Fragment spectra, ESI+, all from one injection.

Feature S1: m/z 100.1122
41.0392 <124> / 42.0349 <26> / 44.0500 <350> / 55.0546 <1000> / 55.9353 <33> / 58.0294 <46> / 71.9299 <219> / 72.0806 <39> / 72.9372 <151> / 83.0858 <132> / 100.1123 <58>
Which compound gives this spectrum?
Likely formula C6H13N ([M+H]+, ion C6H14N+).
Candidates for C6H13N [M+H]+, with the chance of each: 0.23 CC1CCCCN1; 0.06 4-Methylpiperidine, CC1CCNCC1; 0.05 Hexamethyleneimine, C1CCCNCC1; 0.05 Cyclohexylamine, NC1CCCCC1; 0.61 other
Peaks: 41.0392 C3H5+ (C3H9N lost); 44.0500 C2H6N+ (C4H8 lost); 55.0546 C4H7+ (C2H7N lost); 83.0858 C6H11+ (NH3 lost); 100.1123 precursor

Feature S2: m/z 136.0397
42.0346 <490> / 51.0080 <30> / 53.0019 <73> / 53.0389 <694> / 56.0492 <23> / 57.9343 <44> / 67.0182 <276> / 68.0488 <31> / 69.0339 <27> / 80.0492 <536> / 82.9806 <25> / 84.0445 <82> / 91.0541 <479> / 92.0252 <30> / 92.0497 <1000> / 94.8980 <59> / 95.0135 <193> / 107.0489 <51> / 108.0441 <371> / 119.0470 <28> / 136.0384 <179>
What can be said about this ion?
Ion formula C7H6NO2+; adduct and structure open. Class: Pyridines and derivatives.
Peaks: 53.0019 C3HO+ (C4H5NO lost); 53.0389 C4H5+ (C3HNO2 lost); 67.0182 C4H3O+ (C3H3NO lost); 80.0492 C5H6N+ (C2O2 lost); 92.0497 C6H6N+ (CO2 lost); 95.0135 C5H3O2+ (C2H3N lost); 108.0441 C6H6NO+ (CO lost); 136.0384 precursor

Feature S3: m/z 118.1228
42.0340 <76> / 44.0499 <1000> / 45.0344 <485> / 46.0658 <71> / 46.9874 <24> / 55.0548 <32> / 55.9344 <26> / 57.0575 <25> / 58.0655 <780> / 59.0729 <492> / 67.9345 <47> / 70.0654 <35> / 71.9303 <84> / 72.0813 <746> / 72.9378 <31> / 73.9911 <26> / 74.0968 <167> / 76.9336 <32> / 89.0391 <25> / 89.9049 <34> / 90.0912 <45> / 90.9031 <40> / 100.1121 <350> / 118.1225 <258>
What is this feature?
[M+H]+ of C6H15NO. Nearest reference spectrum N,N-Diethylethanolamine, CCN(CC)CCO; the fit is partial, so an isomer is as likely. Belongs to Organic nitrogen compounds / Organonitrogen compounds. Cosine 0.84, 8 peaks.
Peaks: 44.0499 C2H6N+ (C4H10O lost); 45.0344 C2H5O+ (C4H11N lost); 46.0658 C2H8N+ (C4H8O lost); 58.0655 C3H8N+ (C3H8O lost); 70.0654 C4H8N+ (C2H8O lost); 72.0813 C4H10N+ (C2H6O lost); 74.0968 C4H12N+ (C2H4O lost); 100.1121 C6H14N+ (H2O lost); 118.1225 precursor

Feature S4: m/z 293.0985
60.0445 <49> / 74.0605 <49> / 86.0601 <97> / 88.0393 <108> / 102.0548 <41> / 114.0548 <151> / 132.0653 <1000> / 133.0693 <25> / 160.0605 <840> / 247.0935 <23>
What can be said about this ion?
[M+H]+ of EDTA (C10H16N2O8); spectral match. O=C(O)CN(CCN(CC(=O)O)CC(=O)O)CC(=O)O. Compound class: Organic acids and derivatives / Carboxylic acids and derivatives.
Peaks: 60.0445 C2H6NO+; 74.0605 C3H8NO+; 86.0601 C4H8NO+; 88.0393 C3H6NO2+; 102.0548 C4H8NO2+; 114.0548 C5H8NO2+; 132.0653 C5H10NO3+; 160.0605 C6H10NO4+ from *CCN(CC(=O)O)CC(=O)O

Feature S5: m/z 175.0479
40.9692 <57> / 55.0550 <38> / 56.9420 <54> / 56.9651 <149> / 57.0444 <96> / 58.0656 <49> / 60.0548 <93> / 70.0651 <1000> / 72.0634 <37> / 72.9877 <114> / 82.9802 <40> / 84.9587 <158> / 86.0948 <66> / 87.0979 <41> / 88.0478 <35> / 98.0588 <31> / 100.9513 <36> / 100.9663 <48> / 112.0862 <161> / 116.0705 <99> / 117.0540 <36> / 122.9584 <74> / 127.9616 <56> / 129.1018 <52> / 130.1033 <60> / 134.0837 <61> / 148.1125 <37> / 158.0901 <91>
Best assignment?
N1-Methyl-2-pyridone-5-carboxamide, Cn1cc(C(N)=O)ccc1=O; C7H8N2O2, [M+Na]+. No standard was run. Class: Pyridines and derivatives. This ion alone may not settle the call.
Peaks: 57.0444 C2H5N2+; 70.0651 C4H8N+

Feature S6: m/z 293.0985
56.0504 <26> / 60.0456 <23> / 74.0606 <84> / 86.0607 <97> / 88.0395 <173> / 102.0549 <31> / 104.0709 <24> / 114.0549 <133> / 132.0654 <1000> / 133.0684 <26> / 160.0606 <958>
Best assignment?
Neutral formula C10H16N2O8 ([M+H]+); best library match EDTA, SMILES O=C(O)CN(CCN(CC(=O)O)CC(=O)O)CC(=O)O. Belongs to Organic acids and derivatives > Carboxylic acids and derivatives. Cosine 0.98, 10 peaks.
Peaks: 56.0504 C3H6N+; 74.0606 C3H8NO+; 86.0607 C4H8NO+; 88.0395 C3H6NO2+; 102.0549 C4H8NO2+; 104.0709 C4H10NO2+; 114.0549 C5H8NO2+; 132.0654 C5H10NO3+; 160.0606 C6H10NO4+ from *CCN(CC(=O)O)CC(=O)O

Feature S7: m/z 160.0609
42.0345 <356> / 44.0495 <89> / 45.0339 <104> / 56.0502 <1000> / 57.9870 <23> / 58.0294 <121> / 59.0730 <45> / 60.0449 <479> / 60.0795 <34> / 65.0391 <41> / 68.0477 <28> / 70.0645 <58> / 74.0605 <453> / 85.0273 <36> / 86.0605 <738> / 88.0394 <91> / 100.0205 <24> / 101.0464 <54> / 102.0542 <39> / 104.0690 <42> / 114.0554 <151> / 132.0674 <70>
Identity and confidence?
Likely formula C6H9NO4 ([M+H]+, ion C6H10NO4+). Class: Carboxylic acids and derivatives.
Candidates, with the chance of each: 0.32 2-(2-oxomorpholin-4-yl)acetic acid, O=C(O)CN1CCOC(=O)C1 as [M+H]+; 0.23 N-(2-hydroxyethyl)iminodiacetic acid, O=C(O)CN(CCO)CC(=O)O as [M+H-H2O]+; 0.07 4-(2-hydroxyethyl)morpholine-2,5-dione, O=C1CN(CCO)C(=O)CO1 as [M+H]+; 0.38 other
Peaks: 42.0345 C2H4N+; 44.0495 C2H6N+; 45.0339 C2H5O+; 56.0502 C3H6N+; 58.0294 C2H4NO+; 60.0449 C2H6NO+; 65.0391 C5H5+ (CH5NO4 lost); 70.0645 C4H8N+ (C2H2O4 lost); 74.0605 C3H8NO+ (C3H2O3 lost); 86.0605 C4H8NO+ (C2H2O3 lost); 88.0394 C3H6NO2+ (C3H4O2 lost); 114.0554 C5H8NO2+ (CH2O2 lost)

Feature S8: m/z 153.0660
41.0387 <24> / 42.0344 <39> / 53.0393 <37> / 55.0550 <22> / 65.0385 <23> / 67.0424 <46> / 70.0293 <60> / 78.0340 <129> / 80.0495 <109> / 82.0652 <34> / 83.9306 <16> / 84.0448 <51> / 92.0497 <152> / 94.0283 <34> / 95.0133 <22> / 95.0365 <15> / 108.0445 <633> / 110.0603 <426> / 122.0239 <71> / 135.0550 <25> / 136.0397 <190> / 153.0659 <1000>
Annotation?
Level 2: N1-Methyl-2-pyridone-5-carboxamide | C7H8N2O2 | [M+H]+ | Cn1cc(C(=N)O)ccc1=O. (Organoheterocyclic compounds > Pyridines and derivatives). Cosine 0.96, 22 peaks.
Peaks: 41.0387 C3H5+; 42.0344 C2H4N+; 53.0393 C4H5+; 55.0550 C4H7+ (C3H2N2O2 lost); 65.0385 C5H5+ (C2H4N2O2 lost); 70.0293 C3H4NO+ (C4H5NO lost); 78.0340 C5H4N+ (C2H5NO2 lost); 80.0495 C5H6N+ (C2H3NO2 lost); 82.0652 C5H8N+ (C2HNO2 lost); 84.0448 C4H6NO+ (C3H3NO lost); 92.0497 C6H6N+ (CH3NO2 lost); 94.0283 C5H4NO+ (C2H5NO lost); 108.0445 C6H6NO+ (CH3NO lost); 110.0603 C6H8NO+ (HNCO lost); 122.0239 C6H4NO2+ (CH5N lost); 135.0550 C7H7N2O+ (H2O lost); 136.0397 C7H6NO2+ (NH3 lost); 153.0659 precursor

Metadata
Organism or sample type: Homo sapiens
MS platform: 6545 Q-TOF LC/MS
Dose: 20 uL injection
Data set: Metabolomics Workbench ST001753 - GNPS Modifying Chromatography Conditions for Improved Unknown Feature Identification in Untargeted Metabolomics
